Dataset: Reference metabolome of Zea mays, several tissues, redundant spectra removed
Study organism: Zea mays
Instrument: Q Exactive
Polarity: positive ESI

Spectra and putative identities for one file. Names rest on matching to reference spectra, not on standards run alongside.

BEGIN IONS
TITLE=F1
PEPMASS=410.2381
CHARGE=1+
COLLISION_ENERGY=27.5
69.070 19 C5H9+
79.054 23 C6H7+
81.070 16 C6H9+
85.101 27 C6H13+
93.070 28 C7H9+
107.085 16 C8H11+
113.096 37 C7H13O+
117.033 21 C8H5O+
119.049 20 C8H7O+
129.054 17 C6H9O3+
135.117 31 C10H15+
145.028 54 C9H5O2+
147.044 62 C9H7O2+
153.127 73 C10H17O+
177.054 48 C10H9O3+
195.138 22 C12H19O2+
213.148 100 C12H21O3+ (loss of C6H15NO6)
392.112 19
END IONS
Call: C18H36NO9+; most likely C18H32O9 as [M+NH4]+. No structure assigned. (p = 0.98).
Chance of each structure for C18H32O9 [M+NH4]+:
- CCCCCC(OC1OC(CO)C(O)C(O)C1O)C1CCC(CC(=O)O)O1 (in silico): 11%
- CCCCCC(OC1OC(CO)C(O)C(O)C1O)C(O)CC1CCC(=O)O1 (in silico): 3%
- other: 86%

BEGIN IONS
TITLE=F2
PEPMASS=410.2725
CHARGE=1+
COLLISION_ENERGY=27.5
56.050 90 C3H6N+
61.011 49 C2H5S+
67.054 18 C5H7+
69.070 8 C5H9+
79.054 20 C6H7+
81.070 17 C6H9+
87.026 10 C4H7S+
91.054 10 C7H7+
93.070 18 C7H9+
95.085 14 C7H11+
102.055 14 C4H8NO2+
104.053 100 C4H10NS+
105.070 7 C8H9+
107.085 10 C8H11+
121.101 7 C9H13+
133.032 68 C5H9O2S+
150.058 68 C5H12NO2S+
362.269 9 C22H36NO3+ (loss of CH4S)
END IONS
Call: C23H40NO3S+; most likely C23H39NO3S as [M+H]+. No structure assigned. Likely class: Carboxylic acids and derivatives. (p = 0.98)

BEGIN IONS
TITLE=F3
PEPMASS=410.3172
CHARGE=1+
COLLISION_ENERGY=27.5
67.054 10 C5H7+
69.070 15 C5H9+
79.054 8 C6H7+
81.070 36 C6H9+
93.070 14 C7H9+
95.085 21 C7H11+
105.070 6 C8H9+
107.085 12 C8H11+
109.101 11 C8H13+
121.101 9 C9H13+
123.080 11 C8H11O+
135.080 5 C9H11O+
150.067 13 C9H10O2+•
151.075 100 C9H11O2+
189.090 26 C12H13O2+
191.106 20 C12H15O2+
203.106 14 C13H15O2+
410.315 18 precursor
END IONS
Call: Precursor ion composition C28H42O2+; no structure assigned.

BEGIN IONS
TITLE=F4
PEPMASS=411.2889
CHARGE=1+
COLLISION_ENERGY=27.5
55.054 9 C4H7+
67.054 14 C5H7+
69.070 14 C5H9+
79.054 12 C6H7+
81.070 85 C6H9+
93.070 23 C7H9+
95.085 53 C7H11+
107.085 28 C8H11+
109.101 13 C8H13+
119.085 8 C9H11+
121.101 9 C9H13+
145.134 7
153.054 100 C8H9O3+
166.046 7
175.075 8 C11H11O2+
188.189 8
191.071 7
193.086 8 C11H13O3+
END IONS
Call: The ion is C27H39O3+. Likely class: Prenol lipids. (p = 0.98).
Chance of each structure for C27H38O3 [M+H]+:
- CC(C)=CCCC(C)=CCCC(C)=CCCC(C)=CCC1=C(O)C(=O)C=C(C)C1=O: 19%
- other: 81%

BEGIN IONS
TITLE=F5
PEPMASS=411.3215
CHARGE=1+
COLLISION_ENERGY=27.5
55.055 7 C4H7+
56.050 3
57.070 5 C4H9+
67.054 7 C5H7+
69.070 10 C5H9+
81.070 7 C6H9+
83.060 26 C4H7N2+
83.085 6 C6H11+
84.044 100 C4H6NO+
93.070 4
95.085 8 C7H11+
97.101 3
101.071 8 C4H9N2O+
102.055 4
129.066 24 C5H9N2O2+
130.050 99 C5H8NO3+
147.076 17 C5H11N2O3+
265.251 4
END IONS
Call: C23H43N2O4+; most likely C23H42N2O4 as [M+H]+. No structure assigned. Likely class: Carboxylic acids and derivatives. (p = 0.99)

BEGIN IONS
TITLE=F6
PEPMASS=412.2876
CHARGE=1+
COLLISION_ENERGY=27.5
55.054 7 C4H7+
56.050 75 C3H6N+
61.011 43 C2H5S+
67.054 27 C5H7+
69.070 6 C5H9+
79.054 8 C6H7+
81.070 22 C6H9+
87.026 7 C4H7S+
91.054 5 C7H7+
93.070 6 C7H9+
95.085 17 C7H11+
102.055 15 C4H8NO2+
104.053 100 C4H10NS+
107.085 4 C8H11+
109.101 4 C8H13+
133.031 66 C5H9O2S+
150.058 80 C5H12NO2S+
364.283 15 C22H38NO3+ (loss of CH4S)
END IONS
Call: [M+H]+ of FA 18:2 amide of methionine, C23H41NO3S; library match, given at the level the spectrum supports. Double-bond position and branching are not determined. Class: N-acyl amide.

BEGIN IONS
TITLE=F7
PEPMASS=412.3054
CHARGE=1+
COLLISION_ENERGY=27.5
55.055 33 C4H7+
67.054 18 C5H7+
69.070 22 C5H9+
70.065 9 C4H8N+
72.081 26 C4H10N+
79.054 15 C6H7+
81.070 20 C6H9+
83.085 9 C6H11+
91.054 10 C7H7+
93.070 11 C7H9+
95.085 13 C7H11+
194.118 13 C11H16NO2+
236.164 15 C14H22NO2+ (loss of C9H20O3)
254.175 13 C14H24NO3+ (loss of C9H18O2)
325.132 13
348.289 14 C22H38NO2+ (loss of CH2O2 + H2O)
366.299 57 C22H40NO3+ (loss of CH2O2)
412.305 100 precursor
END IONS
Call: C23H42NO5+; most likely C23H41NO5 as [M+H]+. No structure assigned. (p = 0.77)

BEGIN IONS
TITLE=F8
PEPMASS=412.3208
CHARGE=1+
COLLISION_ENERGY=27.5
55.054 2
67.054 3
69.070 2
71.085 4
79.054 5 C6H7+
81.070 5 C6H9+
93.070 3
95.049 2
95.085 4
105.070 100 C8H9+
109.065 5 C7H9O+
122.096 27 C8H12N+
165.127 5 C11H17O+
291.232 5 C19H31O2+ (loss of C8H11N)
314.247 3
412.320 18 precursor
END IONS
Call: The ion is C27H42NO2+. (p = 0.93)
